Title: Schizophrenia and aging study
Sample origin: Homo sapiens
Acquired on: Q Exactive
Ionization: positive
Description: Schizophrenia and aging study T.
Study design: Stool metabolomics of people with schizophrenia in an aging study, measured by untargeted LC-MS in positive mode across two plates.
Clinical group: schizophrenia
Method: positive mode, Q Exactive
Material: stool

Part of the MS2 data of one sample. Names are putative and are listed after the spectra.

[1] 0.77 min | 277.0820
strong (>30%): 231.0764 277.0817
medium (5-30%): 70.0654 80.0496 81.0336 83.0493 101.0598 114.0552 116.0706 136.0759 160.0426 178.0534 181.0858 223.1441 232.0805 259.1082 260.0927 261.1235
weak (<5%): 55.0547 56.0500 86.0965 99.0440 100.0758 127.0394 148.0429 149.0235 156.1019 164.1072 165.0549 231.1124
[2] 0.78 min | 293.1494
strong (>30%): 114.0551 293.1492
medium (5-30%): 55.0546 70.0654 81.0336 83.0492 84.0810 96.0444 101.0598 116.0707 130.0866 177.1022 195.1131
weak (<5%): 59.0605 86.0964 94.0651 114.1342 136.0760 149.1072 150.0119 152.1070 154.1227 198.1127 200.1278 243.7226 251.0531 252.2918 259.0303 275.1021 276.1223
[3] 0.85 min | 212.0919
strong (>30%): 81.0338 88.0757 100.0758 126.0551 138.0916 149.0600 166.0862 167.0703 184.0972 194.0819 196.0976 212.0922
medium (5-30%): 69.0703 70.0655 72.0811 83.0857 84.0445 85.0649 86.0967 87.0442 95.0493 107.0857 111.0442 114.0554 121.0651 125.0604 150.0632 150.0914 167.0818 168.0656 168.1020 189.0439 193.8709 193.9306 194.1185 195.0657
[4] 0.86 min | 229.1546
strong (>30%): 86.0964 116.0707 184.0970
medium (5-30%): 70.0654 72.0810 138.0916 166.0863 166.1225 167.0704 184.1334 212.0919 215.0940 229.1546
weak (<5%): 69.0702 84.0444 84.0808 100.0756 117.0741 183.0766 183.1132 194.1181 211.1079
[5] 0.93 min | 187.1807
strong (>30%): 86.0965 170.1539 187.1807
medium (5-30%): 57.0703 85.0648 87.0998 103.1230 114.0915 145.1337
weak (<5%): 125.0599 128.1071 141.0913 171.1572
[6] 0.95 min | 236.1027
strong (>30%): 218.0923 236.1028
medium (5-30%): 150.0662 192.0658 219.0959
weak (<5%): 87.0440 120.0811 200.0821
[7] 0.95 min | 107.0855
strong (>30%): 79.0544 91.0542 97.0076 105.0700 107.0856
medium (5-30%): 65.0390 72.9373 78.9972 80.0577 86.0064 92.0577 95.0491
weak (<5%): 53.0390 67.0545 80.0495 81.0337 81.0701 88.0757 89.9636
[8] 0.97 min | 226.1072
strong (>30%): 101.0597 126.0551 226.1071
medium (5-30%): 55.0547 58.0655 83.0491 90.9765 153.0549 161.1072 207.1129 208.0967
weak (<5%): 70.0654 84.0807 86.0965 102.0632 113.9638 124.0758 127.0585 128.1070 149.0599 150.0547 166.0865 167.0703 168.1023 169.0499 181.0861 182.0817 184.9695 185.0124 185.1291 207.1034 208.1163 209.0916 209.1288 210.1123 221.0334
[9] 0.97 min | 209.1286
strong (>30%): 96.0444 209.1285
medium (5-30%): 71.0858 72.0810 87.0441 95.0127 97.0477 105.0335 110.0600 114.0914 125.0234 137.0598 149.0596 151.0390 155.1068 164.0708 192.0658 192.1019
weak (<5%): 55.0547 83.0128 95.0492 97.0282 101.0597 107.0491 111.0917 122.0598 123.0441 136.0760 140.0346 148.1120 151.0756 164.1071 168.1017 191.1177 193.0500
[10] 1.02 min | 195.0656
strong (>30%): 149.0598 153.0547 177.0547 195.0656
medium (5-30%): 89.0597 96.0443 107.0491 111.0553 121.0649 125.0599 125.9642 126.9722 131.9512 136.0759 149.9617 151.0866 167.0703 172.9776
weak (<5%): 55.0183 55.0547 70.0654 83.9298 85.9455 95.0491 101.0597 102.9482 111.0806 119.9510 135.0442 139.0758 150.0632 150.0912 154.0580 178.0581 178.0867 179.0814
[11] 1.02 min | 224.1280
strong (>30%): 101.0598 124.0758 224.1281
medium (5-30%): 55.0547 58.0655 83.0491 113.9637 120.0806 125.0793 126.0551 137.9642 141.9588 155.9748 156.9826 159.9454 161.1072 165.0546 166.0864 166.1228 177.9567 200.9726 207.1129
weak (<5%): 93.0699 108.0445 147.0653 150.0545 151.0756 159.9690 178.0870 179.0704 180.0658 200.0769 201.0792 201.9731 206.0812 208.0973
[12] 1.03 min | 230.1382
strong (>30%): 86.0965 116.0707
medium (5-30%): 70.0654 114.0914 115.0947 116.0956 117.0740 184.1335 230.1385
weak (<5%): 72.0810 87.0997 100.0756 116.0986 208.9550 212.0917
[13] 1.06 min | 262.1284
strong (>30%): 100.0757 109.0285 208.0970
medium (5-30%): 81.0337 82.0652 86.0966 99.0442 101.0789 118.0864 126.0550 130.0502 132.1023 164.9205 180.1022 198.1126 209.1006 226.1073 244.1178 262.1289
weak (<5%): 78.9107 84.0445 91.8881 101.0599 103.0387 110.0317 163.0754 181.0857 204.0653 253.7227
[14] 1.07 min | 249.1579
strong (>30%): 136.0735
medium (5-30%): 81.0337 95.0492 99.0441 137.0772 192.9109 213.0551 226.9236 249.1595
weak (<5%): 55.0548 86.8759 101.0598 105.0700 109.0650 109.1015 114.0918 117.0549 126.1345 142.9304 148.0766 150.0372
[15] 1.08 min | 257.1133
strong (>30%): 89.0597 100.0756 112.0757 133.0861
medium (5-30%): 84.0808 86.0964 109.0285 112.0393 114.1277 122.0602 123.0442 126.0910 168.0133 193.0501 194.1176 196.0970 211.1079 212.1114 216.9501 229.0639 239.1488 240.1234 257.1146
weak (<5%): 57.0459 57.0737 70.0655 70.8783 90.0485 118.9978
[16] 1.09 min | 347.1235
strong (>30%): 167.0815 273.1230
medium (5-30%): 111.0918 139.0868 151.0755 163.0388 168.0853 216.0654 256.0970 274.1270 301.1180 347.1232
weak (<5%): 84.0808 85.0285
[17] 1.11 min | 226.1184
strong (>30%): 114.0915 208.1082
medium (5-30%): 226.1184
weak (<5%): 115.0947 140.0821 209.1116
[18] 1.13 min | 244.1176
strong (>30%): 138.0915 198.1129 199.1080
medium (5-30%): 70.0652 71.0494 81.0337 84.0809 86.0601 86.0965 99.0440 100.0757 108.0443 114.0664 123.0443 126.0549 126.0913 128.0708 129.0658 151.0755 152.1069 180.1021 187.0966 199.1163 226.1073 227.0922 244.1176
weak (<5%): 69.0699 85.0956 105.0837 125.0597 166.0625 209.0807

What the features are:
1 (277.0820): C13H13N2O5+ fits the precursor and fragments; [M+H]+ of C13H12N2O5. Structure not assigned.
Peaks: 70.0654 C4H8N+; 80.0496 C5H6N+; 81.0336 C5H5O+; 83.0493 C5H7O+; 99.0440 C5H7O2+; 101.0598 C5H9O2+; 114.0552 C5H8NO2+; 136.0759 C8H10NO+; 149.0235 C8H5O3+; 165.0549 C9H9O3+; 181.0858 C10H13O3+ (C3N2O2 lost); 231.0764 C12H11N2O3+ (CH2O2 lost); 277.0817 C13H13N2O5+ precursor
2 (293.1494): Tentative composition C15H21N2O4+. (p = 0.63).
Peaks: 55.0546 C4H7+; 70.0654 C4H8N+; 81.0336 C5H5O+; 83.0492 C5H7O+; 84.0810 C5H10N+; 86.0964 C5H12N+; 94.0651 C6H8N+; 96.0444 C5H6NO+; 101.0598 C5H9O2+; 114.0551 C5H8NO2+; 116.0707 C5H10NO2+; 130.0866 C6H12NO2+; 136.0760 C8H10NO+; 149.1072 C9H13N2+; 152.1070 C9H14NO+; 154.1227 C9H16NO+; 177.1022 C10H13N2O+; 195.1131 C10H15N2O2+ (C5H6O2 lost); 198.1127 C10H16NO3+ (C5H5NO lost); 200.1278 C10H18NO3+ (C5H3NO lost); 276.1223 C15H18NO4+ (NH3 lost); 293.1492 C15H21N2O4+ precursor
3 (212.0919): Composition C10H14NO4+; not identified further. (p = 1.00).
Peaks: 69.0703 C5H9+; 70.0655 C4H8N+; 72.0811 C4H10N+; 81.0338 C5H5O+; 83.0857 C6H11+; 84.0445 C4H6NO+; 85.0649 C5H9O+; 87.0442 C4H7O2+; 88.0757 C4H10NO+; 95.0493 C6H7O+; 100.0758 C5H10NO+; 107.0857 C8H11+; 111.0442 C6H7O2+; 114.0554 C5H8NO2+ (C5H6O2 lost); 121.0651 C8H9O+ (C2H5NO3 lost); 125.0604 C7H9O2+ (C3H5NO2 lost); 126.0551 C6H8NO2+ (C4H6O2 lost); 138.0916 C8H12NO+ (C2H2O3 lost); 149.0600 C9H9O2+ (CH5NO2 lost); 150.0914 C9H12NO+ (CH2O3 lost); 166.0862 C9H12NO2+ (CH2O2 lost); 167.0703 C9H11O3+ (CH3NO lost); 168.0656 C8H10NO3+ (C2H4O lost); 168.1020 C9H14NO2+ (CO2 lost); 184.0972 C9H14NO3+ (CO lost); 194.0819 C10H12NO3+ (H2O lost); 195.0657 C10H11O4+ (NH3 lost); 212.0922 C10H14NO4+ precursor
4 (229.1546): Ion C11H21N2O3+, likely [M+H]+ of C11H20N2O3; structure open. (p = 0.98).
Ranked candidates for C11H20N2O3 [M+H]+: 9% H-Ile-Pro-OH, CCC(C)C(N)C(=O)N1CCCC1C(=O)O; 7% Leucylproline, CC(C)CC(N)C(=O)N1CCCC1C(=O)O; 4% 1-[(2S)-2-aminohexanoyl]pyrrolidine-2-carboxylic acid, CCCCC(N)C(=O)N1CCCC1C(=O)O; 80% not listed
Peaks: 70.0654 C4H8N+; 72.0810 C4H10N+; 86.0964 C5H12N+; 100.0756 C5H10NO+; 116.0707 C5H10NO2+; 138.0916 C8H12NO+ (C3H9NO2 lost); 166.0863 C9H12NO2+ (C2H9NO lost); 166.1225 C10H16NO+ (CH5NO2 lost); 183.1132 C9H15N2O2+ (C2H6O lost); 184.0970 C9H14NO3+ (C2H7N lost); 184.1334 C10H18NO2+ (CH3NO lost); 229.1546 C11H21N2O3+ precursor
5 (187.1807): Ion C10H23N2O+, likely [M+H]+ of C10H22N2O; structure open.
Ranked candidates for C10H22N2O [M+H]+: 6% C5:0 Cadaverine, CCCCC(=O)NCCCCCN (in silico); 5% N-(5-aminopentyl)-3-methylbutanamide, CC(C)CC(=O)NCCCCCN (in silico); 89% not listed
Peaks: 57.0703 C4H9+; 85.0648 C5H9O+; 86.0965 C5H12N+; 103.1230 C5H15N2+ (C5H8O lost); 114.0915 C6H12NO+ (C4H11N lost); 145.1337 C7H17N2O+ (C3H6 lost); 170.1539 C10H20NO+ (NH3 lost); 187.1807 C10H23N2O+ precursor
6 (236.1027): Ion C11H14N3O3+, likely [M+H]+ of C11H13N3O3; structure open. (p = 0.98).
Ranked candidates for C11H13N3O3 [M+H]+: 49% 4-[(2-oxo-1,3-dihydrobenzimidazol-5-yl)amino]butanoic acid, O=C(O)CCCNc1ccc2[nH]c(=O)[nH]c2c1; 51% not listed
Peaks: 87.0440 C4H7O2+; 150.0662 C7H8N3O+ (C4H6O2 lost); 192.0658 C10H10NO3+ (CH4N2 lost); 218.0923 C11H12N3O2+ (H2O lost); 236.1028 C11H14N3O3+ precursor
7 (107.0855): Composition C8H11+; not identified further.
Ranked candidates for C8H12O [M+H-H2O]+: 7% 2,5-dimethylcyclohexa-2,4-dien-1-ol, CC1=CC=C(C)C(O)C1; 6% 1,5-dimethylcyclohexa-2,4-dien-1-ol, CC1=CC=CC(C)(O)C1; 5% 1,4-dimethylcyclohexa-2,4-dien-1-ol, CC1=CCC(C)(O)C=C1; 82% not listed
Peaks: 65.0390 C5H5+ (C3H6 lost); 79.0544 C6H7+ (C2H4 lost); 91.0542 C7H7+ (CH4 lost); 107.0856 C8H11+ precursor
8 (226.1072): Ion C11H16NO4+, likely [M+H]+ of C11H15NO4; structure open. (p = 0.75).
Ranked candidates for C11H15NO4 [M+H]+: 16% 5-(3-hydroxy-2-methyl-4-oxo-1-pyridinyl)pentanoic acid, Cc1c(O)c(=O)ccn1CCCCC(=O)O; 84% not listed
Peaks: 55.0547 C4H7+; 58.0655 C3H8N+; 70.0654 C4H8N+; 83.0491 C5H7O+; 84.0807 C5H10N+; 86.0965 C5H12N+; 101.0597 C5H9O2+; 124.0758 C7H10NO+; 126.0551 C6H8NO2+; 128.1070 C7H14NO+ (C4H2O3 lost); 149.0599 C9H9O2+ (C2H7NO2 lost); 150.0547 C8H8NO2+ (C3H8O2 lost); 153.0549 C8H9O3+ (C3H7NO lost); 166.0865 C9H12NO2+ (C2H4O2 lost); 167.0703 C9H11O3+ (C2H5NO lost); 168.1023 C9H14NO2+ (C2H2O2 lost); 169.0499 C8H9O4+ (C3H7N lost); 181.0861 C10H13O3+ (CH3NO lost); 182.0817 C9H12NO3+ (C2H4O lost); 208.0967 C11H14NO3+ (H2O lost); 226.1071 C11H16NO4+ precursor
9 (209.1286): Composition C11H17N2O2+; not identified further. (p = 0.93).
Peaks: 71.0858 C5H11+; 72.0810 C4H10N+; 87.0441 C4H7O2+; 95.0127 C5H3O2+; 96.0444 C5H6NO+; 101.0597 C5H9O2+; 105.0335 C7H5O+; 107.0491 C7H7O+; 110.0600 C6H8NO+ (C5H9NO lost); 111.0917 C6H11N2+ (C5H6O2 lost); 114.0914 C6H12NO+ (C5H5NO lost); 123.0441 C7H7O2+ (C4H10N2 lost); 137.0598 C8H9O2+ (C3H8N2 lost); 149.0596 C9H9O2+ (C2H8N2 lost); 151.0756 C9H11O2+ (C2H6N2 lost); 155.1068 C9H15O2+ (C2H2N2 lost); 164.0708 C9H10NO2+ (C2H7N lost); 164.1071 C10H14NO+ (CH3NO lost); 192.1019 C11H14NO2+ (NH3 lost); 209.1285 C11H17N2O2+ precursor
10 (195.0656): Ion C10H11O4+, likely [M+H]+ of C10H10O4; structure open. (p = 0.96).
Peaks: 55.0183 C3H3O+; 55.0547 C4H7+; 95.0491 C6H7O+; 107.0491 C7H7O+ (C3H4O3 lost); 111.0806 C7H11O+ (C3O3 lost); 121.0649 C8H9O+ (C2H2O3 lost); 125.0599 C7H9O2+ (C3H2O2 lost); 135.0442 C8H7O2+ (C2H4O2 lost); 139.0758 C8H11O2+ (C2O2 lost); 149.0598 C9H9O2+ (CH2O2 lost); 153.0547 C8H9O3+ (C2H2O lost); 167.0703 C9H11O3+ (CO lost); 177.0547 C10H9O3+ (H2O lost); 195.0656 C10H11O4+ precursor
11 (224.1280): Composition C12H18NO3+; not identified further.
Peaks: 55.0547 C4H7+; 58.0655 C3H8N+; 83.0491 C5H7O+; 93.0699 C7H9+; 101.0598 C5H9O2+; 108.0445 C6H6NO+; 120.0806 C8H10N+; 124.0758 C7H10NO+; 126.0551 C6H8NO2+ (C6H10O lost); 150.0545 C8H8NO2+ (C4H10O lost); 151.0756 C9H11O2+ (C3H7NO lost); 165.0546 C9H9O3+ (C3H9N lost); 166.0864 C9H12NO2+ (C3H6O lost); 166.1228 C10H16NO+ (C2H2O2 lost); 178.0870 C10H12NO2+ (C2H6O lost); 179.0704 C10H11O3+ (C2H7N lost); 180.0658 C9H10NO3+ (C3H8 lost); 208.0973 C11H14NO3+ (CH4 lost); 224.1281 C12H18NO3+ precursor
12 (230.1382): Ion C11H20NO4+, likely [M+H]+ of C11H19NO4; structure open. Class: Carboxylic acids and derivatives.
Peaks: 70.0654 C4H8N+; 86.0965 C5H12N+; 114.0914 C6H12NO+; 116.0707 C5H10NO2+; 184.1335 C10H18NO2+ (CH2O2 lost); 230.1385 C11H20NO4+ precursor
13 (262.1284): Ion C11H20NO6+, likely [M+H]+ of C11H19NO6; structure open. (p = 0.94).
Ranked candidates for C11H19NO6 [M+H]+: 14% CC(O)(CC(=O)O)CC(=O)NCCCCC(=O)O (in silico); 86% not listed
Peaks: 81.0337 C5H5O+; 82.0652 C5H8N+; 84.0445 C4H6NO+; 86.0966 C5H12N+; 99.0442 C5H7O2+; 100.0757 C5H10NO+; 101.0599 C5H9O2+; 109.0285 C6H5O2+; 118.0864 C5H12NO2+; 126.0550 C6H8NO2+; 130.0502 C5H8NO3+; 132.1023 C6H14NO2+; 180.1022 C10H14NO2+ (CH6O4 lost); 198.1126 C10H16NO3+ (CH2O2 + H2O lost); 208.0970 C11H14NO3+ (3 H2O lost); 226.1073 C11H16NO4+ (2 H2O lost); 244.1178 C11H18NO5+ (H2O lost); 262.1289 C11H20NO6+ precursor
14 (249.1579): Composition C12H22N2NaO2+; not identified further.
Peaks: 55.0548 C4H7+; 81.0337 C5H5O+; 95.0492 C6H7O+; 99.0441 C5H7O2+; 101.0598 C5H9O2+; 109.0650 C7H9O+; 114.0918 C6H12NO+; 136.0735 C6H11NNaO+; 249.1595 C12H22N2NaO2+ precursor
15 (257.1133): Ion C11H17N2O5+, likely [M+H]+ of C11H16N2O5; structure open. (p = 0.84).
Peaks: 70.0655 C4H8N+; 84.0808 C5H10N+; 86.0964 C5H12N+; 89.0597 C4H9O2+; 100.0756 C5H10NO+; 109.0285 C6H5O2+; 112.0393 C5H6NO2+; 112.0757 C6H10NO+; 118.9978 C3H3O5+; 122.0602 C7H8NO+; 123.0442 C7H7O2+; 126.0910 C7H12NO+; 133.0861 C6H13O3+; 193.0501 C10H9O4+ (CH8N2O lost); 196.0970 C10H14NO3+ (CH3NO2 lost); 211.1079 C10H15N2O3+ (CH2O2 lost); 257.1146 C11H17N2O5+ precursor
16 (347.1235): Ion C17H19N2O6+, likely [M+H]+ of C17H18N2O6; structure open. (p = 0.94).
Peaks: 111.0918 C6H11N2+; 139.0868 C7H11N2O+; 151.0755 C9H11O2+; 163.0388 C9H7O3+; 167.0815 C8H11N2O2+; 216.0654 C12H10NO3+; 256.0970 C15H14NO3+ (C2H5NO3 lost); 273.1230 C15H17N2O3+ (C2H2O3 lost); 301.1180 C16H17N2O4+ (CH2O2 lost); 347.1232 C17H19N2O6+ precursor
17 (226.1184): Ion C10H16N3O3+, likely [M+H]+ of C10H15N3O3; structure open.
Peaks: 114.0915 C6H12NO+; 140.0821 C6H10N3O+ (C4H6O2 lost); 208.1082 C10H14N3O2+ (H2O lost); 226.1184 C10H16N3O3+ precursor
18 (244.1176): Ion C11H18NO5+, likely [M+H]+ of C11H17NO5; structure open. Class: Carboxylic acids and derivatives. (p = 0.93).
Ranked candidates for C11H17NO5 [M+H]+: 8% O=C(O)CCCC(C(=O)O)N1CCCCC1=O (in silico); 5% CC(C)C(NC(=O)CC=CCC(=O)O)C(=O)O (in silico); 87% not listed
Peaks: 70.0652 C4H8N+; 71.0494 C4H7O+; 81.0337 C5H5O+; 84.0809 C5H10N+; 86.0601 C4H8NO+; 86.0965 C5H12N+; 99.0440 C5H7O2+; 100.0757 C5H10NO+; 108.0443 C6H6NO+; 123.0443 C7H7O2+; 125.0597 C7H9O2+; 126.0549 C6H8NO2+; 126.0913 C7H12NO+; 128.0708 C6H10NO2+; 138.0915 C8H12NO+; 151.0755 C9H11O2+ (C2H7NO3 lost); 152.1069 C9H14NO+ (C2H4O4 lost); 180.1021 C10H14NO2+ (CH2O2 + H2O lost); 187.0966 C9H15O4+ (C2H3NO lost); 198.1129 C10H16NO3+ (CH2O2 lost); 209.0807 C11H13O4+ (H2O + NH3 lost); 226.1073 C11H16NO4+ (H2O lost); 227.0922 C11H15O5+ (NH3 lost); 244.1176 C11H18NO5+ precursor
